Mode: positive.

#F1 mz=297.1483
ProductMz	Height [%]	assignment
107.049	54	C7H7O+
131.049	55	C9H7O+
132.057	26	C9H8O+•
133.065	100	C9H9O+
177.091	14	C11H13O2+
199.075	22	C13H11O2+ (loss of C6H10O)
211.075	27	C14H11O2+ (loss of C5H10O)
225.091	14	C15H13O2+ (loss of C4H8O)
237.091	69	C16H13O2+ (loss of C3H8O)
279.137	79	C19H19O2+ (loss of H2O)
Composition C19H21O3+; not identified further. tR 196 s.

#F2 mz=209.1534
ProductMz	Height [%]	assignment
71.049	44	C4H7O+
99.044	43	C5H7O2+
109.101	29	C8H13+
123.080	100	C8H11O+ (loss of C5H10O)
133.101	41	C10H13+ (loss of C3H8O2)
149.132	25	C11H17+ (loss of C2H4O2)
151.112	96	C10H15O+ (loss of C3H6O)
173.132	22	C13H17+ (loss of 2 H2O)
191.143	31	C13H19O+ (loss of H2O)
209.153	71	C13H21O2+ precursor
Composition C13H21O2+; not identified further. tR 197 s.

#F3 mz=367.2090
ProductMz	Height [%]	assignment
99.044	3	C5H7O2+
101.060	2	C5H9O2+
111.044	2	C6H7O2+
185.081	4	C9H13O4+
203.091	4	C9H15O5+
309.167	2	C15H26NaO5+ (loss of C3H6O)
331.139	4
349.161	4
349.199	6	C18H30NaO5+ (loss of H2O)
367.209	100	C18H32NaO6+ precursor
Ion C18H32NaO6+, likely [M+Na]+ of C18H32O6; structure open. tR 197 s.

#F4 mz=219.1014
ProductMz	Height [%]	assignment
131.085	12	C10H11+ (loss of C3H4O3)
141.070	7	C11H9+ (loss of C2H6O3)
157.065	9	C11H9O+ (loss of C2H6O2)
159.080	17	C11H11O+ (loss of C2H4O2)
174.067	19	C11H10O2+•
175.075	7	C11H11O2+ (loss of C2H4O)
189.091	67	C12H13O2+ (loss of CH2O)
191.106	7	C12H15O2+ (loss of CO)
201.091	27	C13H13O2+ (loss of H2O)
219.101	100	C13H15O3+ precursor
Composition C13H15O3+; not identified further. tR 198 s.

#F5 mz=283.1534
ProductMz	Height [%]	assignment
95.049	30	C6H7O+
99.044	100	C5H7O2+
121.028	42	C7H5O2+
135.080	36	C9H11O+
183.102	43	C10H15O3+
205.122	32	C13H17O2+ (loss of C2H6O3)
223.132	44	C13H19O3+ (loss of C2H4O2)
247.133	41	C15H19O3+ (loss of 2 H2O)
265.143	87	C15H21O4+ (loss of H2O)
283.153	90	C15H23O5+ precursor
Composition C15H23O5+; not identified further. tR 198 s.

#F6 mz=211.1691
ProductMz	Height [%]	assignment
95.085	32	C7H11+
107.085	19	C8H11+
109.101	100	C8H13+
119.085	28
133.101	27	C10H13+ (loss of C3H10O2)
135.117	100	C10H15+ (loss of C3H8O2)
137.096	22	C9H13O+ (loss of C4H10O)
151.148	17	C11H19+ (loss of C2H4O2)
175.148	40	C13H19+ (loss of 2 H2O)
193.159	32	C13H21O+ (loss of H2O)
Composition C13H23O2+; not identified further. tR 200 s.

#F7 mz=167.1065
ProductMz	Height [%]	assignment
81.070	20	C6H9+ (loss of C4H6O2)
84.960	33
85.065	100	C5H9O+ (loss of C5H6O)
107.085	63	C8H11+ (loss of C2H4O2)
109.065	67	C7H9O+ (loss of C3H6O)
121.101	36	C9H13+ (loss of CH2O2)
125.096	41
131.085	20	C10H11+ (loss of 2 H2O)
149.096	39	C10H13O+ (loss of H2O)
167.106	66	C10H15O2+ precursor
Composition C10H15O2+; not identified further. tR 201 s.

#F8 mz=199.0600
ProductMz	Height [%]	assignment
95.049	23	C6H7O+
123.044	20	C7H7O2+ (loss of C2H4O3)
125.002	17
140.047	100	C7H8O3+•
146.961	6
155.070	33	C8H11O3+ (loss of CO2)
158.003	9
176.013	9
181.050	7	C9H9O4+ (loss of H2O)
181.086	7
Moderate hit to Syringic acid, COc1cc(C(=O)O)cc(OC)c1O; C9H10O5 as [M+H]+. The formula is firmer than the structure. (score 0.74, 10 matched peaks). tR 202 s.

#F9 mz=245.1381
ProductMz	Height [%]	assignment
55.054	15	C4H7+
83.085	21	C6H11+
97.101	68	C7H13+
107.085	18	C8H11+
125.096	93
171.101	15	C9H15O3+ (loss of C3H6O2)
189.112	95	C9H17O4+ (loss of C3H4O)
198.185	68
227.127	33	C12H19O4+ (loss of H2O)
245.138	100	C12H21O5+ precursor
Composition C12H21O5+; not identified further. tR 204 s.

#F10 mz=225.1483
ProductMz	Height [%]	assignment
71.049	16	C4H7O+
99.044	21	C5H7O2+
127.075	5	C7H11O2+ (loss of C6H10O)
137.096	27	C9H13O+ (loss of C4H8O2)
149.096	14	C10H13O+ (loss of C3H8O2)
165.127	7	C11H17O+ (loss of C2H4O2)
189.127	12	C13H17O+ (loss of 2 H2O)
207.138	100	C13H19O2+ (loss of H2O)
208.141	6
225.148	12	C13H21O3+ precursor
Ion C13H21O3+, likely [M+H]+ of C13H20O3; structure open. tR 204 s.

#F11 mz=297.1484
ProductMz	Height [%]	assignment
107.049	27	C7H7O+
133.065	57	C9H9O+
211.075	35	C14H11O2+ (loss of C5H10O)
223.075	29	C15H11O2+ (loss of C4H10O)
223.111	20	C16H15O+ (loss of C3H6O2)
237.091	85	C16H13O2+ (loss of C3H8O)
251.106	13	C17H15O2+ (loss of C2H6O)
251.143	12	C18H19O+ (loss of CH2O2)
261.127	41	C19H17O+ (loss of 2 H2O)
279.137	100	C19H19O2+ (loss of H2O)
Composition C19H21O3+; not identified further. tR 212 s.

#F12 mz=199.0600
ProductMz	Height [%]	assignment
95.049	25	C6H7O+
123.044	22	C7H7O2+ (loss of C2H4O3)
125.002	23
128.951	8
140.047	100	C7H8O3+•
146.961	10
155.070	33	C8H11O3+ (loss of CO2)
158.003	13
176.013	12
181.049	6	C9H9O4+ (loss of H2O)
Ion C9H11O5+, likely [M+H]+ of C9H10O5; structure open. Likely class: Benzene and substituted derivatives. tR 213 s.
Candidates for C9H10O5 [M+H]+, with the chance of each: Syringic acid, COc1cc(C(=O)O)cc(OC)c1O 0.30; 3-Hydroxy-4,5-dimethoxybenzoic acid, COc1cc(C(=O)O)cc(O)c1OC 0.24; not listed 0.46

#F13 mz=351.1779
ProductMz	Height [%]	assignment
99.044	3	C5H7O2+
125.096	2
195.101	2	C11H15O3+
223.131	3	C11H20NaO3+
251.125	2	C12H20NaO4+
293.172	8	C15H26NaO4+ (loss of C2H2O2)
315.195	2
333.167	5	C17H26NaO5+ (loss of H2O)
333.206	3
351.177	100	C17H28NaO6+ precursor
Ion C17H28NaO6+, likely [M+Na]+ of C17H28O6; structure open. tR 214 s.

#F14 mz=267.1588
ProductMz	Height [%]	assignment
69.034	19	C4H5O+
99.044	45	C5H7O2+
123.080	19	C8H11O+
189.127	21	C13H17O+ (loss of C2H6O3)
191.107	24	C12H15O2+ (loss of C3H8O2)
207.138	22	C13H19O2+ (loss of C2H4O2)
209.117	68	C12H17O3+ (loss of C3H6O)
231.138	36	C15H19O2+ (loss of 2 H2O)
249.148	56	C15H21O3+ (loss of H2O)
267.157	100	C15H23O4+ precursor
Composition C15H23O4+; not identified further. tR 216 s.

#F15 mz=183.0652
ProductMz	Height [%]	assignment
72.081	35
95.049	52	C6H7O+ (loss of C3H4O3)
100.076	24
123.044	100	C7H7O2+ (loss of C2H4O2)
123.080	15
125.060	14	C7H9O2+ (loss of C2H2O2)
140.047	20	C7H8O3+•
155.070	43	C8H11O3+ (loss of CO)
165.091	19
183.066	14	C9H11O4+ precursor
Ion C9H11O4+, likely [M+H]+ of C9H10O4; structure open. tR 217 s.
Candidates for C9H10O4 [M+H]+, with the chance of each: Syringaldehyde, COc1cc(C=O)cc(OC)c1O 0.27; 5-hydroxy-2,4-dimethoxybenzaldehyde, COc1cc(OC)c(C=O)cc1O 0.03; 4-hydroxy-2,5-dimethoxybenzaldehyde, COc1cc(C=O)c(OC)cc1O 0.03; not listed 0.67

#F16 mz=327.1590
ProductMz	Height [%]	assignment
121.065	7	C8H9O+
131.049	14	C9H7O+
133.065	40	C9H9O+
135.080	8	C9H11O+
137.060	100	C8H9O2+
145.065	8	C10H9O+
151.075	16	C9H11O2+
163.075	78	C10H11O2+
295.132	18	C19H19O3+ (loss of CH4O)
327.158	16	C20H23O4+ precursor
Composition C20H23O4+; not identified further. tR 218 s.
Candidates, with the chance of each: Secoisolariciresinol, COc1cc(CC(CO)C(CO)Cc2ccc(O)c(OC)c2)ccc1O as [M+H-2H2O]+ 0.30; COc1ccc2c(c1)CC(C1COc3ccc(OC)cc3C1)CO2 as [M+H]+ 0.03; not listed 0.67

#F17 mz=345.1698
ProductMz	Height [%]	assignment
83.085	15	C6H11+
87.044	12	C4H7O2+
111.080	10	C7H11O+
115.039	8	C5H7O3+
131.049	10	C9H7O+
133.065	24	C9H9O+
137.060	100	C8H9O2+
163.075	46	C10H11O2+
175.096	14	C8H15O4+
181.049	8	C9H9O4+
Composition C20H25O5+; not identified further. tR 218 s.

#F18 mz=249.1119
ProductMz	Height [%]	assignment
129.070	4	C10H9+
131.085	9	C10H11+
159.080	17	C11H11O+ (loss of C3H6O3)
161.096	7	C11H13O+ (loss of C3H4O3)
187.075	16	C12H11O2+ (loss of C2H6O2)
189.091	8	C12H13O2+ (loss of C2H4O2)
191.106	5	C12H15O2+ (loss of C2H2O2)
204.078	7	C12H12O3+•
231.101	7	C14H15O3+ (loss of H2O)
249.112	100	C14H17O4+ precursor
Composition C14H17O4+; not identified further. tR 221 s.

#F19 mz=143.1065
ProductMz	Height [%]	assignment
55.054	40	C4H7+ (loss of C4H8O2)
71.049	100	C4H7O+ (loss of C4H8O)
83.085	39	C6H11+ (loss of C2H4O2)
85.065	52	C5H9O+ (loss of C3H6O)
97.101	63	C7H13+ (loss of CH2O2)
107.085	56	C8H11+ (loss of 2 H2O)
120.023	48
125.023	37
125.096	57
143.106	30	C8H15O2+ precursor
Ion C8H15O2+, likely [M+H]+ of C8H14O2; structure open. tR 222 s.

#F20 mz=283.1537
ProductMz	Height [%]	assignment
95.049	19	C6H7O+
99.044	62	C5H7O2+
101.060	29	C5H9O2+
121.028	28	C7H5O2+
137.096	22	C9H13O+
205.122	44	C13H17O2+ (loss of C2H6O3)
223.133	90	C13H19O3+ (loss of C2H4O2)
247.133	56	C15H19O3+ (loss of 2 H2O)
265.143	100	C15H21O4+ (loss of H2O)
283.151	50	C15H23O5+ precursor
Composition C15H23O5+; not identified further. tR 223 s.

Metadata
Source given for the study: built environment
Mass spectrometer: Q Exactive
Study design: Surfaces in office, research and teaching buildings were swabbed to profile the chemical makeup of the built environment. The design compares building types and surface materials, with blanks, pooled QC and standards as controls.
Extract: 50% ethanol
Surface location: buildingMap
Setting: teaching building
Material: plastic surface swab
Method: C18 positive ESI Q Exactive Plus
Title: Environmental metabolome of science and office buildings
Keywords: built environment
